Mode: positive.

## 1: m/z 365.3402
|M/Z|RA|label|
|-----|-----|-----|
|95.0854|51|C7H11+|
|97.1010|28|C7H13+|
|109.0645|14|C7H9O+|
|109.1009|78|C8H13+|
|111.1166|23|C8H15+|
|113.0594|100|C6H9O2+|
|123.0802|31|C8H11O+|
|123.1165|77|C9H15+|
|127.0750|32|C7H11O2+|
|137.0957|33|C9H13O+|
|137.1320|69|C10H17+|
|141.0906|27|C8H13O2+|
|151.1114|25|C10H15O+|
|151.1478|58|C11H19+|
|155.1062|37|C9H15O2+|
|165.1269|20|C11H17O+|
|165.1633|28|C12H21+|
|169.1220|19|C10H17O2+|
|179.1426|22|C12H19O+|
|179.1789|20|C13H23+|
|183.1373|18|C11H19O2+|
|193.1582|16|C13H21O+|
|193.1946|15|C14H25+|
|197.1530|16|C12H21O2+|
|207.1739|13|C14H23O+|
|319.3348|17|C23H43+|
|347.3297|24|C24H43O+|
|365.3397|33|precursor|
Identity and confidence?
Ion formula C24H45O2+; adduct and structure open. Elutes at 2190 s.

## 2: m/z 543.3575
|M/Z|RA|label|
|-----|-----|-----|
|281.1293|3||
|375.1710|13|C21H28O4P+|
|431.2333|100|C25H36O4P+|
|469.2856|3||
|487.2959|58|C29H44O4P+|
|543.3584|10|precursor|
What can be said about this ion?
Ion C33H52O4P+, likely [M+H]+ of C33H51O4P; structure open. Elutes at 2249 s.

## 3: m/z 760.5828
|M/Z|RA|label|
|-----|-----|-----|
|184.0312|100||
|281.0400|14|C9H14O8P+|
|282.0381|8||
|283.0828|9||
|355.2374|2||
|429.1739|5||
|430.1546|3||
|431.2057|6||
|503.3094|3||
|504.2565|9||
|505.1779|13||
|547.4296|3||
|573.5470|2||
|575.5863|9||
|619.5342|5||
|701.5969|3||
|742.6840|9||
|743.5790|6||
Which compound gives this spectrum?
Ion formula C42H83NO8P+; adduct and structure open. Likely class: Glycerophospholipids. Elutes at 2530 s.

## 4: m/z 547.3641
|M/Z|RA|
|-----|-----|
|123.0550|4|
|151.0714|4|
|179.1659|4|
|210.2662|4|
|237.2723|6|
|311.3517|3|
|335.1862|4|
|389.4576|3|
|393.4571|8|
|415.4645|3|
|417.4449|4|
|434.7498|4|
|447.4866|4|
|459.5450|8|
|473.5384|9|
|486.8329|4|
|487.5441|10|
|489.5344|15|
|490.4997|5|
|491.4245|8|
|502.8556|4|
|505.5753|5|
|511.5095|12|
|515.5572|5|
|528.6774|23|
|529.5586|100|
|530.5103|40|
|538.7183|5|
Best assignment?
Not annotated. Elutes at 2263 s.

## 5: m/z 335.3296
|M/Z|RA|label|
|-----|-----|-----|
|95.0853|10|C7H11+|
|97.0646|8|C6H9O+|
|97.1009|10|C7H13+|
|107.0852|8|C8H11+|
|109.1009|22|C8H13+|
|111.0800|3|C7H11O+|
|111.1165|12|C8H15+|
|121.1007|10|C9H13+|
|123.1164|24|C9H15+|
|125.0956|15|C8H13O+|
|125.1321|5|C9H17+|
|135.1164|5|C10H15+|
|137.1320|11|C10H17+|
|139.1113|4|C9H15O+|
|149.1320|11|C11H17+|
|151.1476|5|C11H19+|
|153.1266|2|C10H17O+|
|163.1476|4|C12H19+|
|165.1632|4|C12H21+|
|167.1425|13|C11H19O+|
|177.1630|5|C13H21+|
|181.1580|3|C12H21O+|
|191.1788|10|C14H23+|
|205.1943|2|C15H25+|
|233.2262|2|C17H29+|
|291.3040|2||
|317.3193|8|C23H41+|
|335.3298|100|precursor|
Annotation?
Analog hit: Lactobacillic acid | CCCCCCC1CC1CCCCCCCCCC(=O)O | [M+H-H2O]+ | delta +56.0626 | +C4H8. (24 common, 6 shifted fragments) That gives C23H43O+. The scaffold is a hypothesis. Elutes at 2161 s.

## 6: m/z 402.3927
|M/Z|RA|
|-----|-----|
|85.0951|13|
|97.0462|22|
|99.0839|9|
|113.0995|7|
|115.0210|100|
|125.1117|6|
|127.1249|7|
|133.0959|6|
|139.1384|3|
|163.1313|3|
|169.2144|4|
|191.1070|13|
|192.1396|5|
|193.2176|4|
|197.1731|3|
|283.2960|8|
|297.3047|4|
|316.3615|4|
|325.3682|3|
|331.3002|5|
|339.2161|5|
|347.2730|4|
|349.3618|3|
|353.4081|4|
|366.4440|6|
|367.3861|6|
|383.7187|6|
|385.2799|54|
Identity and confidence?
No annotation. Elutes at 2284 s.

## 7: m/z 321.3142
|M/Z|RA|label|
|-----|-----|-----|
|95.0854|9|C7H11+|
|97.0647|2|C6H9O+|
|97.1010|12|C7H13+|
|107.0853|2|C8H11+|
|109.1009|9|C8H13+|
|111.0802|3|C7H11O+|
|111.1166|9|C8H15+|
|121.1009|5|C9H13+|
|123.1165|7|C9H15+|
|125.0958|2|C8H13O+|
|125.1322|3|C9H17+|
|135.1165|6|C10H15+|
|137.1321|4|C10H17+|
|139.1113|1|C9H15O+|
|149.1321|5|C11H17+|
|151.1478|2|C11H19+|
|163.1476|3|C12H19+|
|165.1634|1|C12H21+|
|177.1634|2|C13H21+|
|191.1789|2|C14H23+|
|205.1946|1|C15H25+|
|207.2101|1|C15H27+|
|221.2257|1|C16H29+|
|233.2257|1|C17H29+|
|247.2410|1|C18H31+|
|265.0617|10||
|303.3037|21|C22H39+|
|321.3141|100|precursor|
Identity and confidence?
Ion formula C22H41O+; adduct and structure open. Likely class: Fatty Acyls. Elutes at 2234 s.

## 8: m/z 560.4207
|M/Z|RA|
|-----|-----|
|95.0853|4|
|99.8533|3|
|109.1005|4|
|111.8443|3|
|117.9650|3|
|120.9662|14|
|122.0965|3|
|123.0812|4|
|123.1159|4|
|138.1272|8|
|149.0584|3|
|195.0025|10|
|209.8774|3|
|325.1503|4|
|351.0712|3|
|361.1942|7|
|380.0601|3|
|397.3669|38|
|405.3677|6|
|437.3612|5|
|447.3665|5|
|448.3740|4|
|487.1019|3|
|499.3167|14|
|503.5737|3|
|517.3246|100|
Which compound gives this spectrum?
Not annotated. Elutes at 2241 s.

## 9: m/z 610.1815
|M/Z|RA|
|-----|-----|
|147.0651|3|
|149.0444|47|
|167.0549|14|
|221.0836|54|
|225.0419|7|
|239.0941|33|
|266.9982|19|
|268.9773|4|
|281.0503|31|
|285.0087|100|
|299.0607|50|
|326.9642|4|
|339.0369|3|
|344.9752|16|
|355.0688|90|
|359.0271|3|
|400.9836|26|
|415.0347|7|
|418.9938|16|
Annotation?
No confident match or formula. Elutes at 2347 s.

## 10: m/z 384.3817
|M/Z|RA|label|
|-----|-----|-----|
|254.1852|2||
|255.0998|3||
|298.3289|6||
|300.3520|3||
|323.3301|60|C22H43O+|
|324.3506|5||
|325.1927|2||
|328.3514|6||
|337.2346|2||
|338.3857|23||
|340.3090|3||
|348.3358|3||
|349.3835|6||
|352.2895|2||
|354.3848|3||
|366.3734|100|C24H48NO+|
|367.2979|28||
|368.2318|2||
What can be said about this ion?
Ion formula C24H50NO2+; adduct and structure open. Elutes at 2301 s.
Possible structures for C24H49NO2 [M+H]+ (probability): NAE 22:0, CCCCCCCCCCCCCCCCCCCCCC(=O)NCCO, p=0.15; other, p=0.85

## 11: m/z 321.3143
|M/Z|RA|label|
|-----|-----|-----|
|93.0697|1|C7H9+|
|95.0854|13|C7H11+|
|97.0646|2|C6H9O+|
|97.1010|16|C7H13+|
|99.0802|1|C6H11O+|
|107.0854|2|C8H11+|
|109.1009|12|C8H13+|
|111.0804|1|C7H11O+|
|111.1166|11|C8H15+|
|121.1009|7|C9H13+|
|123.1165|9|C9H15+|
|125.0955|1|C8H13O+|
|125.1322|4|C9H17+|
|135.1164|8|C10H15+|
|137.1321|5|C10H17+|
|149.1321|6|C11H17+|
|151.1478|3|C11H19+|
|163.1476|5|C12H19+|
|165.1631|2|C12H21+|
|177.1633|3|C13H21+|
|191.1788|3|C14H23+|
|193.1947|1|C14H25+|
|205.1947|2|C15H25+|
|219.2101|2|C16H27+|
|233.2254|2|C17H29+|
|247.2418|2|C18H31+|
|303.3037|31|C22H39+|
|321.3143|100|precursor|
What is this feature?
Ion formula C22H41O+; adduct and structure open. Likely class: Fatty Acyls. Elutes at 2495 s.

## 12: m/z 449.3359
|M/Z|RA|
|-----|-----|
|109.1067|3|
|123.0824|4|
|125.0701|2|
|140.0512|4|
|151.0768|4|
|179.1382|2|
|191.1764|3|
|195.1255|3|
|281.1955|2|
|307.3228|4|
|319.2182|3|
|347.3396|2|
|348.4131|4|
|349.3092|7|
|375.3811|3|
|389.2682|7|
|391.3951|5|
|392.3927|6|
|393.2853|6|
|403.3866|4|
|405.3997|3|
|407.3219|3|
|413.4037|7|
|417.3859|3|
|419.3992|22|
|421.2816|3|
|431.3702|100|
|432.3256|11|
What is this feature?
No annotation. Elutes at 2269 s.

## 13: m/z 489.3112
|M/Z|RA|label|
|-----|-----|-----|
|321.1241|10|C17H22O4P+|
|377.1864|100|C21H30O4P+|
|433.2488|56|C25H38O4P+|
|489.3114|9|precursor|
What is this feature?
Ion C29H46O4P+, likely [M+H]+ of C29H45O4P; structure open. Elutes at 2230 s.
Possible structures for C29H45O4P [M+H]+ (probability): bis(2,4-ditert-butylphenyl) methyl phosphate, COP(=O)(Oc1ccc(C(C)(C)C)cc1C(C)(C)C)Oc1ccc(C(C)(C)C)cc1C(C)(C)C, p=0.24; other, p=0.76

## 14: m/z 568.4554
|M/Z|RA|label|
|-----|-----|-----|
|104.1068|4||
|123.1165|23|C9H15+|
|311.2937|10|C20H39O2+|
|328.3202|4|C20H42NO2+|
|368.3510|100|C23H46NO2+|
|394.3668|5|C25H48NO2+|
|568.4547|33|precursor|
What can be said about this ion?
Best ion formula, uncertain: C33H62NO6+. Elutes at 2487 s.

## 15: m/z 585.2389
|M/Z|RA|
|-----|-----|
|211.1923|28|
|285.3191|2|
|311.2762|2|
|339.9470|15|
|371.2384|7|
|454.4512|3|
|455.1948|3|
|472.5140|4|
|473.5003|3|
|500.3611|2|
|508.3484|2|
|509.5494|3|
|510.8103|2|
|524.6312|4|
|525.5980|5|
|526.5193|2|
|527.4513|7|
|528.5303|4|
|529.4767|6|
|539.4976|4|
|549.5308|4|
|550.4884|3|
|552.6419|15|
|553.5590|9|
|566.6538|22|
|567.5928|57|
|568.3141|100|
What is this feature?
No confident match or formula. Elutes at 2397 s.

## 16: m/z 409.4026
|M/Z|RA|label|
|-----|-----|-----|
|95.0854|56|C7H11+|
|97.1011|48|C7H13+|
|99.0803|12|C6H11O+|
|107.0851|7|C8H11+|
|109.1009|100|C8H13+|
|111.1166|56|C8H15+|
|114.0913|9||
|121.1011|13|C9H13+|
|123.1165|92|C9H15+|
|125.0962|6|C8H13O+|
|125.1322|24|C9H17+|
|127.1113|13|C8H15O+|
|135.1166|9|C10H15+|
|137.1321|48|C10H17+|
|143.1174|8||
|149.1323|15|C11H17+|
|151.1478|44|C11H19+|
|154.1229|6||
|163.1479|15|C12H19+|
|165.1632|25|C12H21+|
|171.1488|10||
|177.1269|16||
|177.1632|9|C13H21+|
|179.1791|10|C13H23+|
|191.1788|13|C14H23+|
|193.1953|7|C14H25+|
|205.1946|9|C15H25+|
|353.2473|12||
Identity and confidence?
Ion C27H53O2+, likely [M+H]+ of C27H52O2; structure open. Elutes at 2188 s.

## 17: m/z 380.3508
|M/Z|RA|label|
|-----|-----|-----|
|110.0599|2||
|111.0439|88|C6H7O2+|
|270.3150|100|C18H40N+|
|338.3406|3||
|352.3566|15|C23H46NO+|
|380.3527|31|precursor|
Which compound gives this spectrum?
Ion formula C24H46NO2+; adduct and structure open. Elutes at 2373 s.

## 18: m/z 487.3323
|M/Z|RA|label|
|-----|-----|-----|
|319.1450|11|C18H24O3P+|
|375.2072|100|C22H32O3P+|
|431.2702|37|C26H40O3P+|
|487.3340|4|precursor|
Which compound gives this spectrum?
Ion C30H48O3P+, likely [M+H]+ of C30H47O3P; structure open. Likely class: Benzene and substituted derivatives. Elutes at 2378 s.
Possible structures for C30H47O3P [M+H]+ (probability): CCP(=O)(Oc1ccc(C(C)(C)C)cc1C(C)(C)C)Oc1ccc(C(C)(C)C)cc1C(C)(C)C (in silico), p=0.08; bis(2,4-ditert-butyl-6-methylphenyl) hydrogen phosphite, Cc1cc(C(C)(C)C)cc(C(C)(C)C)c1OP(O)Oc1c(C)cc(C(C)(C)C)cc1C(C)(C)C, p=0.06; bis(2,4-ditert-butylphenyl) ethyl phosphite, CCOP(Oc1ccc(C(C)(C)C)cc1C(C)(C)C)Oc1ccc(C(C)(C)C)cc1C(C)(C)C, p=0.04; bis(2,6-ditert-butyl-4-methylphenyl) hydrogen phosphite, Cc1cc(C(C)(C)C)c(OP(O)Oc2c(C(C)(C)C)cc(C)cc2C(C)(C)C)c(C(C)(C)C)c1, p=0.04; other, p=0.78

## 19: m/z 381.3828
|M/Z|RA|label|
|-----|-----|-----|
|309.3255|100|C20H41N2+|
|332.3300|4||
|349.3568|89|C23H45N2+|
|352.3564|6|C23H46NO+|
|381.3831|36|precursor|
What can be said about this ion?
Ion C24H49N2O+; neutral C24H48N2O, RDBE 2; structure open. Elutes at 2255 s.

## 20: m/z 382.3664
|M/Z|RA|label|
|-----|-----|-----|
|323.3299|100|C22H43O+|
|354.3722|31|C23H48NO+|
|364.3572|7|C24H46NO+|
|382.3678|18|precursor|
Annotation?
Ion C24H48NO2+, likely [M+H]+ of C24H47NO2; structure open. Elutes at 2218 s.

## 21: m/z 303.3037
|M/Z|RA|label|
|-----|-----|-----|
|93.0698|9|C7H9+|
|95.0854|16|C7H11+|
|97.1011|4|C7H13+|
|107.0854|12|C8H11+|
|109.1010|13|C8H13+|
|111.1167|2|C8H15+|
|121.1010|30|C9H13+|
|123.1166|9|C9H15+|
|135.1166|41|C10H15+|
|137.1322|4|C10H17+|
|149.1322|31|C11H17+|
|151.1478|3|C11H19+|
|163.1477|18|C12H19+|
|165.1633|2||
|177.1634|11|C13H21+|
|179.1791|1||
|191.1790|7|C14H23+|
|193.1947|1||
|205.1947|6|C15H25+|
|207.2103|2|C15H27+|
|219.2102|6|C16H27+|
|221.2257|3|C16H29+|
|233.2257|5|C17H29+|
|235.2413|1||
|247.2416|6|C18H31+|
|261.2570|3|C19H33+|
|303.3038|100|precursor|
What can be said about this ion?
Ion formula C22H39+; adduct and structure open. Elutes at 2250 s.
Possible structures for C22H38 [M+H]+ (probability): CCC=CCC=CCC=CCC=CCCCCCCCCC (in silico), p=0.11; other, p=0.89

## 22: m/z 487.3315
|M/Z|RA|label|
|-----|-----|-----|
|319.1446|12|C18H24O3P+|
|375.2069|100|C22H32O3P+|
|431.2697|57|C26H40O3P+|
|487.3320|28|precursor|
Best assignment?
Ion C30H48O3P+, likely [M+H]+ of C30H47O3P; structure open. Elutes at 2440 s.

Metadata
Species: Homo sapiens
Instrument: LTQ Orbitrap Velos
This injection: treatment: mock infection (control); material: primary lung fibroblasts; time: 24 h; method: lipidomics LC-MS/MS, HSST3 column, positive mode
Title: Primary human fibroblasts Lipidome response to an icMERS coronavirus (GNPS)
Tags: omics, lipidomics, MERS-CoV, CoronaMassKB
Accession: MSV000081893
